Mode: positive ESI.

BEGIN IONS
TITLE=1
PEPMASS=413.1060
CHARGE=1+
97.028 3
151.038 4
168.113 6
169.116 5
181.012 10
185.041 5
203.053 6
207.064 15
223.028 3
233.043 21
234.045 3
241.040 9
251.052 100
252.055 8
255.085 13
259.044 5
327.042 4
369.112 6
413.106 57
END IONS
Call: Putatively Secologanoside 7-methyl ester (C16H22O11, [M+Na]+): C=CC1C(OC2OC(CO)C(O)C(O)C2O)OC=C(C(=O)O)C1CC(=O)O No standard was run, so an isomer is possible. (Prenol lipids). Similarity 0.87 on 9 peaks. tR 139 s.

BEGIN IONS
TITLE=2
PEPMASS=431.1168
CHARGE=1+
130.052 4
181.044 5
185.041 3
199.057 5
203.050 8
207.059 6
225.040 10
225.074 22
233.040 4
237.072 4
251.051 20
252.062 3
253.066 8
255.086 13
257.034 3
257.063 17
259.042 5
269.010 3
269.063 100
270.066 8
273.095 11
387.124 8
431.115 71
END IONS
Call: Fragment formulas: 269.063 C10H14NaO7+, 257.063 C9H14NaO7+, 251.051 C10H12NaO6+. Ion C16H24NaO12+, likely [M+Na]+ of C16H24O12; structure open. tR 26 s.

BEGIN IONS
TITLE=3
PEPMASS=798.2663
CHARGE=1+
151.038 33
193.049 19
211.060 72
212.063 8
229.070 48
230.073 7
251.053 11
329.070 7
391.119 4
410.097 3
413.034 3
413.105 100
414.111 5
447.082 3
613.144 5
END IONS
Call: Ion C32H48NO22+, likely [2M+NH4]+ of C16H22O11; structure open. Likely class: Prenol lipids. Another ion of the same compound would help confirm this. tR 152 s.

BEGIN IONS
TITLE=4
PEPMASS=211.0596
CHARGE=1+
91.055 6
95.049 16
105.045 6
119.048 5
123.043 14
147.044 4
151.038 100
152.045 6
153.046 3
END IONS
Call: Tentative composition C10H11O5+. tR 136 s.

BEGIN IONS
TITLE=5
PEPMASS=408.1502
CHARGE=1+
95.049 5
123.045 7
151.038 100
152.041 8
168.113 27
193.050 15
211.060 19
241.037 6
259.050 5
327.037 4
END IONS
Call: Main product ions: 211.060 C10H11O5+, 193.050 C10H9O4+, 151.038 C8H7O3+. Tentative: Secologanoside 7-methyl ester (C16H22O11, [M+NH4]+), O1C=C(C(=O)O)C(CC(=O)O)C(C=C)C1OC1OC(CO)C(O)C(O)C1O, or a close isomer. Belongs to Lipids and lipid-like molecules > Prenol lipids. tR 142 s.

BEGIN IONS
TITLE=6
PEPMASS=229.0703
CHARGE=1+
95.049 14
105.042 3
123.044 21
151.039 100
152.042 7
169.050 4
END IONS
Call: Ion C10H13O6+, likely [M+H]+ of C10H12O6; structure open. tR 37 s.

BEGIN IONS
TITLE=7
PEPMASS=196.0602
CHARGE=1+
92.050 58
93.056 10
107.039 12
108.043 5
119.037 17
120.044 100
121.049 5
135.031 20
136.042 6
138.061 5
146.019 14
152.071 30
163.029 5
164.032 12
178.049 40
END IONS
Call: Ion C9H10NO4+, likely [M+H]+ of C9H9NO4; structure open. tR 54 s.

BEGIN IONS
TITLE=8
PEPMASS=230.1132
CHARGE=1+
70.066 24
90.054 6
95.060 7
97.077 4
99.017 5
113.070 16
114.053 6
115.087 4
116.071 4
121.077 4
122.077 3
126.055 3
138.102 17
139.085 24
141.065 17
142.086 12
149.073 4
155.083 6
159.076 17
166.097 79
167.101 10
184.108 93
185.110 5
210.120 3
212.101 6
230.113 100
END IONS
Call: Fragments: 184.108 C8H14N3O2+, 166.097 C8H12N3O+, 139.085 C7H11N2O+. Ion C9H16N3O4+, likely [M+H]+ of C9H15N3O4; structure open. Likely class: Carboxylic acids and derivatives. tR 21 s.

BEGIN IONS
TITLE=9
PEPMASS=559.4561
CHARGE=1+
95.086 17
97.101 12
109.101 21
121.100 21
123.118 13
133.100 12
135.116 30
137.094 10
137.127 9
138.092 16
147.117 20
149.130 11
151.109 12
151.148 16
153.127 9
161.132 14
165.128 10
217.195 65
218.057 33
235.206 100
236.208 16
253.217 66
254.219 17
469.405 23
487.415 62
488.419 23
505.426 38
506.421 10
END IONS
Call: Ion C32H63O7+, likely [M+H]+ of C32H62O7; structure open. tR 440 s.
Ranked candidates for C32H62O7 [M+H]+: O=C(O)CCCCCCCCC(O)CCCCCCOC(=O)CCCCCCCCC(O)CCCCCCO: 17%; O=C(O)CCCCCCCCC(CCCCCCO)OC(=O)CCCCCCCCC(O)CCCCCCO: 6%; other: 77%

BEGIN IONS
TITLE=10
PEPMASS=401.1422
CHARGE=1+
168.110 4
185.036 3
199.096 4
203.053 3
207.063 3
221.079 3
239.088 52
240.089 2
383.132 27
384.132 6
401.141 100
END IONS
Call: Fragments: 383.132 C16H24NaO9+, 239.088 C10H16NaO5+, 203.053 C6H12NaO6+, 199.096 C10H15O4+. Ion C16H26NaO10+, likely [M+Na]+ of C16H26O10; structure open. tR 193 s.

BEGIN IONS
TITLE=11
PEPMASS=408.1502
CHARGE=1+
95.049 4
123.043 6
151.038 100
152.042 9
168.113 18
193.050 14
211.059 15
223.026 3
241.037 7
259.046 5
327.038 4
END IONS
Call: Assigned ions: 211.059 C10H11O5+, 193.050 C10H9O4+, 151.038 C8H7O3+, 123.043 C7H7O2+. Formula C16H22O11, ion [M+NH4]+. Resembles Secologanoside 7-methyl ester (C=CC1C(OC2OC(CO)C(O)C(O)C2O)OC=C(C(=O)O)C1CC(=O)O) but not peak for peak; possibly an isomer. Belongs to Lipids and lipid-like molecules / Prenol lipids. tR 149 s.

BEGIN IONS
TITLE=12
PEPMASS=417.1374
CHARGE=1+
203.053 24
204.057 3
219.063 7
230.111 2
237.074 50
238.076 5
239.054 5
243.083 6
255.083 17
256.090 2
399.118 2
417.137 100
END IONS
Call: Assigned ions: 237.074 C10H14NaO5+, 203.053 C6H12NaO6+. Ion C16H26NaO11+, likely [M+Na]+ of C16H26O11; structure open. Likely class: Prenol lipids. tR 23 s.

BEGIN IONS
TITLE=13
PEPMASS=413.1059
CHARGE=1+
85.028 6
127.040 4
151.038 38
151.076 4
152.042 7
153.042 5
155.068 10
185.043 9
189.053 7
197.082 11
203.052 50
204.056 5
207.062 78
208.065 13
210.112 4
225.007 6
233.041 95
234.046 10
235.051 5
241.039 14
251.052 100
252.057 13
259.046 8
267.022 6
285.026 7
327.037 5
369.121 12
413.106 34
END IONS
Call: The ion is C16H22NaO11+. Likely class: Organooxygen compounds. Another ion of the same compound would help confirm this. tR 35 s.

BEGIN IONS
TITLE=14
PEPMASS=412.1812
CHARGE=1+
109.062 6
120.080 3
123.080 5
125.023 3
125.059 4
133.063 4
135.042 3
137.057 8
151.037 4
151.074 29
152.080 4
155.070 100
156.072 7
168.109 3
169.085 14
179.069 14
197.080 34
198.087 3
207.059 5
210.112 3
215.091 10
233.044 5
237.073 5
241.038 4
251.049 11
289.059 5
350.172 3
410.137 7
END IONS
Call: Ion C16H30NO11+, likely [M+NH4]+ of C16H26O11; structure open. tR 32 s.

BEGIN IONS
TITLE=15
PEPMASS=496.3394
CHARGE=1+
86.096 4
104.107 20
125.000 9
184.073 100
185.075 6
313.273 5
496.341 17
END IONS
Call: [M+H]+ of LPC 16:0, C24H50NO7P (rule-based lipid annotation). tR 422 s.

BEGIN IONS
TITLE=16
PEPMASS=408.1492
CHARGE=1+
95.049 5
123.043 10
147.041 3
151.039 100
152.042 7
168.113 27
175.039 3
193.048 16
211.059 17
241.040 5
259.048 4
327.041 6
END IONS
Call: Formula C16H22O11, ion [M+NH4]+. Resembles Secologanoside 7-methyl ester (C=CC1C(OC2OC(CO)C(O)C(O)C2O)OC=C(C(=O)O)C1CC(=O)O) but not peak for peak; possibly an isomer. Belongs to Lipids and lipid-like molecules > Prenol lipids. tR 141 s.

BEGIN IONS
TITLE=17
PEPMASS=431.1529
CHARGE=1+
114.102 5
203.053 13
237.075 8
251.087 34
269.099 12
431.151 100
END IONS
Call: Peaks explained: 269.099 C11H18NaO6+, 251.087 C11H16NaO5+, 237.075 C12H13O5+, 203.053 C6H12NaO6+. Ion C17H28NaO11+, likely [M+Na]+ of C17H28O11; structure open. Likely class: Prenol lipids. tR 59 s.

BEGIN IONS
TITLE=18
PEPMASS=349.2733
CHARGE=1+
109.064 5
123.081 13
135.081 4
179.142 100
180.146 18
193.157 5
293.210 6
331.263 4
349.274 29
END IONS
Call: The ion is C22H37O3+. tR 463 s.

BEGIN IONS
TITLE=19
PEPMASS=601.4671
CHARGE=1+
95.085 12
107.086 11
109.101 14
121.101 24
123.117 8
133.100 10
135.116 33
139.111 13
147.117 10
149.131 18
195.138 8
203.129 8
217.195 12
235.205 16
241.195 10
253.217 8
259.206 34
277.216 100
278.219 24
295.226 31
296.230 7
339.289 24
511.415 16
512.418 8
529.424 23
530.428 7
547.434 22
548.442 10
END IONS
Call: Assigned ions: 277.216 C18H29O2+, 259.206 C18H27O+. Ion C34H65O8+, likely [M+H]+ of C34H64O8; structure open. tR 417 s.

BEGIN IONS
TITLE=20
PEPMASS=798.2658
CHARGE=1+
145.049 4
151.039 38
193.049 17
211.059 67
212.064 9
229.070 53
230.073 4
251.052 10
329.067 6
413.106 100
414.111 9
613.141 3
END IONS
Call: Ion C32H48NO22+, likely [2M+NH4]+ of C16H22O11; structure open. Likely class: Prenol lipids. Another ion of the same compound would help confirm this. tR 146 s.

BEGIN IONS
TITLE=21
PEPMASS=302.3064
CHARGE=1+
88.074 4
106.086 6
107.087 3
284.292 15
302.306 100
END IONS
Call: The ion is C18H40NO2+. tR 385 s.

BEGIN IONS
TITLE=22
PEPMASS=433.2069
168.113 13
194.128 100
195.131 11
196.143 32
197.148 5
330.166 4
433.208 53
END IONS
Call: Not annotated. tR 198 s.

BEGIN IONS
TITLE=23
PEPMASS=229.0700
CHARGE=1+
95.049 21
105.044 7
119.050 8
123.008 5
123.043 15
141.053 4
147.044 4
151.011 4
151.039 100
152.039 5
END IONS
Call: Fragments: 151.039 C8H7O3+, 123.043 C7H7O2+, 119.050 C8H7O+, 95.049 C6H7O+. Ion C10H13O6+, likely [M+H]+ of C10H12O6; structure open. tR 136 s.

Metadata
Source given for the study: food metagenome
Acquired on: maXis
Study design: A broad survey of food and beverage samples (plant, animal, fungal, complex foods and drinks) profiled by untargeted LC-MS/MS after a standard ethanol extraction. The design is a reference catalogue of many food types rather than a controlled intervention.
Sample: extract: ethanol-water (19:1); food category: food_source_plant; setting: solid material, frozen; material: Olives_green; method: C18 reverse phase UHPLC, ESI positive, Bruker maXis impact HD
Title: GFOP - Food - Beverage - Data set 1
Keywords: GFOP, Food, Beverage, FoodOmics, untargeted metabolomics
